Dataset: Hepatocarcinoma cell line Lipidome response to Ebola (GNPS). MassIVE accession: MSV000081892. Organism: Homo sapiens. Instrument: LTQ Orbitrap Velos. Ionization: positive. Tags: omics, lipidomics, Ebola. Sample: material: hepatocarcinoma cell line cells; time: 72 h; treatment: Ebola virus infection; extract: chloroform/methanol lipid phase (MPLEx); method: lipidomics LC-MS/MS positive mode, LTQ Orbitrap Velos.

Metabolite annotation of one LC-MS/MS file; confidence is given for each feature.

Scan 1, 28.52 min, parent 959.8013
942.850 ... 3
941.823 ... 10
705.636 ... 5 "C43H86NaO5+"
703.613 ... 16
679.615 ... 4
678.593 ... 10
677.609 ... 100
675.623 ... 9
655.665 ... 6
653.620 ... 8 "C43H82NaO2+"
651.580 ... 12
649.576 ... 9
627.577 ... 6
626.497 ... 5
625.559 ... 55
603.589 ... 4 "C44H75+"
599.546 ... 9
597.535 ... 3
Annotation: Best ion formula, uncertain: C61H108NaO6+.

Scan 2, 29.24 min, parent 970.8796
699.632 ... 18 "C46H83O4+"
697.615 ... 17 "C46H81O4+"
685.614 ... 15 "C45H81O4+"
673.613 ... 21 "C44H81O4+"
671.599 ... 100 "C44H79O4+"
657.581 ... 25 "C43H77O4+"
645.583 ... 22 "C42H77O4+"
643.567 ... 22 "C42H75O4+"
619.568 ... 22 "C40H75O4+"
617.551 ... 23 "C40H73O4+"
603.536 ... 17 "C39H71O4+"
265.253 ... 22 "C18H33O+"
135.117 ... 27 "C10H15+"
123.117 ... 22 "C9H15+"
121.101 ... 33 "C9H13+"
109.101 ... 32 "C8H13+"
97.101 ... 23 "C7H13+"
95.085 ... 44 "C7H11+"
Annotation: [M+NH4]+ of TG 59:4, C62H112O6 (rule-based lipid annotation).

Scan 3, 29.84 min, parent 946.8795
675.630 ... 29 "C44H83O4+"
674.617 ... 29
673.614 ... 67 "C44H81O4+"
659.598 ... 21 "C43H79O4+"
648.602 ... 43
647.598 ... 100 "C42H79O4+"
645.583 ... 30 "C42H77O4+"
619.568 ... 23 "C40H75O4+"
605.552 ... 19 "C39H73O4+"
591.536 ... 21 "C38H71O4+"
577.520 ... 35 "C37H69O4+"
563.505 ... 29 "C36H67O4+"
549.489 ... 29 "C35H65O4+"
265.253 ... 19 "C18H33O+"
123.117 ... 19 "C9H15+"
109.101 ... 32 "C8H13+"
97.101 ... 23 "C7H13+"
95.085 ... 43 "C7H11+"
Annotation: triacylglycerol; TG 57:2; C60H112O6; [M+NH4]+. Sum composition; the individual chains are not resolved.

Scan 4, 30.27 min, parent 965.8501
965.854 ... 100 "C61H114NaO6+ (precursor)"
711.627 ... 3
710.615 ... 4
709.612 ... 9 "C45H82NaO4+"
689.644 ... 3
688.634 ... 3
687.630 ... 8 "C45H83O4+"
684.600 ... 4
683.597 ... 9
681.581 ... 2 "C43H78NaO4+"
662.619 ... 4
661.615 ... 9 "C43H81O4+"
600.506 ... 3
599.502 ... 8
578.524 ... 3
577.520 ... 7 "C37H69O4+"
571.471 ... 4
549.489 ... 4 "C35H65O4+"
Annotation: Best ion formula, uncertain: C61H114NaO6+.

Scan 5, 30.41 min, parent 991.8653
991.869 ... 100 "C63H116NaO6+ (precursor)"
738.646 ... 1
737.644 ... 4
735.629 ... 2 "C47H84NaO4+"
715.662 ... 3 "C47H87O4+"
713.647 ... 2 "C47H85O4+"
711.629 ... 2
710.615 ... 3
709.612 ... 10
689.646 ... 2 "C45H85O4+"
688.634 ... 2
687.630 ... 8 "C45H83O4+"
625.518 ... 4
603.536 ... 3 "C39H71O4+"
598.492 ... 1
597.487 ... 7
575.505 ... 4 "C37H67O4+"
95.086 ... 1 "C7H11+"
Annotation: Best ion formula, uncertain: C63H116NaO6+.

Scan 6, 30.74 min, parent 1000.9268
729.677 ... 11 "C48H89O4+"
727.661 ... 7 "C48H87O4+"
715.660 ... 16 "C47H87O4+"
701.646 ... 100 "C46H85O4+"
687.629 ... 12 "C45H83O4+"
617.555 ... 9
603.535 ... 38 "C39H71O4+"
589.521 ... 19 "C38H69O4+"
575.504 ... 7 "C37H67O4+"
363.363 ... 8 "C25H47O+"
265.253 ... 15 "C18H33O+"
135.117 ... 12 "C10H15+"
123.117 ... 9 "C9H15+"
121.101 ... 12 "C9H13+"
111.117 ... 8 "C8H15+"
109.101 ... 15 "C8H13+"
97.101 ... 13 "C7H13+"
95.085 ... 20 "C7H11+"
Annotation: [M+NH4]+ of TG 61:3, C64H118O6 (rule-based lipid annotation).

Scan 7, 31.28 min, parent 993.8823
993.882 ... 100 "C63H118NaO6+ (precursor)"
739.659 ... 2
737.643 ... 3 "C47H86NaO4+"
717.677 ... 2 "C47H89O4+"
715.661 ... 3
712.631 ... 4
711.628 ... 13
709.611 ... 1 "C45H82NaO4+"
690.649 ... 4
689.645 ... 12
626.522 ... 2
625.517 ... 6 "C39H70NaO4+"
603.536 ... 5 "C39H71O4+"
599.502 ... 5
597.486 ... 2 "C37H66NaO4+"
577.520 ... 4 "C37H69O4+"
265.253 ... 2 "C18H33O+"
95.085 ... 2 "C7H11+"
Annotation: Best ion formula, uncertain: C63H118NaO6+.

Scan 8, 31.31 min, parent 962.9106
692.665 ... 22
691.661 ... 15 "C45H87O4+"
690.649 ... 100
689.645 ... 66 "C45H85O4+"
664.634 ... 90
663.630 ... 63 "C43H83O4+"
662.618 ... 15
661.614 ... 13 "C43H81O4+"
578.523 ... 78
577.520 ... 75 "C37H69O4+"
550.492 ... 23
549.488 ... 23 "C35H65O4+"
265.253 ... 17 "C18H33O+"
239.238 ... 14 "C16H31O+"
123.117 ... 15 "C9H15+"
109.101 ... 24 "C8H13+"
97.101 ... 17 "C7H13+"
95.085 ... 32 "C7H11+"
Annotation: Lipid: TG 58:1 (C61H116O6, [M+NH4]+). Only the total of carbons and double bonds is known.
